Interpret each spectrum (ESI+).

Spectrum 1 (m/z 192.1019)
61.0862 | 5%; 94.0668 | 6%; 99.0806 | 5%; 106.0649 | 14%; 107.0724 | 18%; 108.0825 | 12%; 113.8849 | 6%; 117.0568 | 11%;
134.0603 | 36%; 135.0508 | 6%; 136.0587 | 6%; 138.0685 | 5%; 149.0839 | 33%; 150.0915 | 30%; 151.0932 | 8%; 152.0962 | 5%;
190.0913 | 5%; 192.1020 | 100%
Composition C11H14NO2+; not identified further. RT 2.5 min.
Peak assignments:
- 192.1020: precursor
- 150.0915: C9H12NO+ (C2H2O lost)
- 134.0603: C8H8NO+ (C3H6O lost)
- 108.0825: C7H10N+ (C4H4O2 lost)
- 106.0649: C7H8N+ (C4H6O2 lost)
- 99.0806: C6H11O+ (C5H3NO lost)
- 94.0668: C6H8N+ (C5H6O2 lost)

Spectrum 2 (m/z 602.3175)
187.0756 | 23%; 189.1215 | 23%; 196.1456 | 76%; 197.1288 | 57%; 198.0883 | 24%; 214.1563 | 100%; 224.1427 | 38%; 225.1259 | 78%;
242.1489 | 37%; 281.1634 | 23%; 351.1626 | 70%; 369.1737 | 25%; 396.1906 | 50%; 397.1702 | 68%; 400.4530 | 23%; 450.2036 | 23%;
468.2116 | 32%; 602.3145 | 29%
C25H44N7O10+; most likely C25H43N7O10 as [M+H]+. No structure assigned. Class: Carboxylic acids and derivatives. RT 3.0 min.
Peak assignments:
- 602.3145: precursor
- 468.2116: C20H30N5O8+
- 450.2036: C18H32N3O10+
- 224.1427: C16H18N+
- 214.1563: C10H20N3O2+
- 198.0883: C8H12N3O3+
- 197.1288: C10H17N2O2+
- 196.1456: C10H18N3O+
- 187.0756: C12H11O2+

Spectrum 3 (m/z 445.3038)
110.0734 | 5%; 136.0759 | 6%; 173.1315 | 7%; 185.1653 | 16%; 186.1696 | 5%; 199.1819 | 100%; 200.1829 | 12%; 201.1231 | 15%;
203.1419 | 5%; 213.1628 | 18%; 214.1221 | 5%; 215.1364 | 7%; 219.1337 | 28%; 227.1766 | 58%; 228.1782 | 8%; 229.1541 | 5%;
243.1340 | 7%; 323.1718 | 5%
C21H41N4O6+; most likely C21H40N4O6 as [M+H]+. No structure assigned. RT 3.4 min.
Peak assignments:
- 243.1340: C11H19N2O4+
- 229.1541: C11H21N2O3+
- 227.1766: C12H23N2O2+
- 219.1337: C9H19N2O4+
- 214.1221: C14H16NO+
- 213.1628: C16H21+
- 203.1419: C14H19O+
- 201.1231: C9H17N2O3+
- 199.1819: C11H23N2O+
- 185.1653: C10H21N2O+
- 173.1315: C13H17+
- 136.0759: C8H10NO+

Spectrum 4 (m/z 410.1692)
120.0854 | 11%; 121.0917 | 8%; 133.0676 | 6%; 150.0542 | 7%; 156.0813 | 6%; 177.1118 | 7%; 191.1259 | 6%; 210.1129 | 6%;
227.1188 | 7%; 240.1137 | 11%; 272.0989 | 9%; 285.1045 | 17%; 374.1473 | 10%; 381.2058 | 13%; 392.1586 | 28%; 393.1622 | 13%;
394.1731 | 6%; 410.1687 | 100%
Best formula C20H22F3N3O3 as [M+H]+; not identified further. RT 4.4 min.
Peak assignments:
- 410.1687: precursor
- 392.1586: C20H21F3N3O2+ (H2O lost)
- 374.1473: C20H19F3N3O+ (2 H2O lost)
- 210.1129: C11H16NO3+
- 191.1259: C10H17F2O+
- 133.0676: C6H10FO2+

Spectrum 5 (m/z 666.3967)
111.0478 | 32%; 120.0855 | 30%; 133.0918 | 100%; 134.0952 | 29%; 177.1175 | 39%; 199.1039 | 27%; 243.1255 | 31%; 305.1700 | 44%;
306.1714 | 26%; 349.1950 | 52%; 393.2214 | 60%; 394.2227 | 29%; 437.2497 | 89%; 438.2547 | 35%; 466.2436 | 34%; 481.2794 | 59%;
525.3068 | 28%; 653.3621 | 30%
Best formula C38H53F2N5OS as [M+H]+; not identified further. RT 5.0 min.
Peak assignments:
- 177.1175: C6H17N4S+
- 120.0855: C5H14NS+

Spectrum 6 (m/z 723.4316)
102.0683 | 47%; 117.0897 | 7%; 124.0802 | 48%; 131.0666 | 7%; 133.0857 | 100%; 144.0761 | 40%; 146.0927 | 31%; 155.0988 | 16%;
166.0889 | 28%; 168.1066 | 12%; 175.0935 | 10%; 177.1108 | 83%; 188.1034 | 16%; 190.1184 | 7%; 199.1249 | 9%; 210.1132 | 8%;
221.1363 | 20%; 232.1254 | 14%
HO-PEG16-OH, OCCOCCOCCOCCOCCOCCOCCOCCOCCOCCOCCOCCOCCOCCOCCOCCO or a close isomer (C32H66O17, [M+H]+). RT 6.6 min.
Peak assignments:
- 221.1363: C10H21O5+
- 177.1108: C8H17O4+
- 133.0857: C6H13O3+
- 117.0897: C6H13O2+
Chance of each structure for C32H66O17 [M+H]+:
- HO-PEG16-OH, OCCOCCOCCOCCOCCOCCOCCOCCOCCOCCOCCOCCOCCOCCOCCOCCO (0.44)
- other (0.56)

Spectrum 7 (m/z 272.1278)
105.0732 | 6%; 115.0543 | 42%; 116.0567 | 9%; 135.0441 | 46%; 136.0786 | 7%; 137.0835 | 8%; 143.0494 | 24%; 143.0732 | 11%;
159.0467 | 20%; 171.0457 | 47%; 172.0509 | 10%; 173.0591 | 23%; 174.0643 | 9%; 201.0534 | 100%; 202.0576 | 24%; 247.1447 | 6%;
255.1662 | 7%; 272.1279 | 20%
[M+H]+ of C16H17NO3. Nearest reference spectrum Piperyline, O=C(C=CC=Cc1ccc2c(c1)OCO2)N1CCCC1; the fit is partial, so an isomer is as likely. Compound class: Organoheterocyclic compounds > Benzodioxoles. RT 6.9 min.
Peak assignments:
- 272.1279: precursor
- 201.0534: C12H9O3+ (C4H9N lost)
- 173.0591: C11H9O2+ (C5H9NO lost)
- 171.0457: C11H7O2+
- 143.0494: C10H7O+
- 135.0441: C8H7O2+
- 115.0543: C9H7+

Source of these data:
Organism: Homo sapiens
Instrument: maXis
Study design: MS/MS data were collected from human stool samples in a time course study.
Material: stool
Method: maXis instrument, MS/MS
Data set: Human Stool Study from Human Stool
Accession: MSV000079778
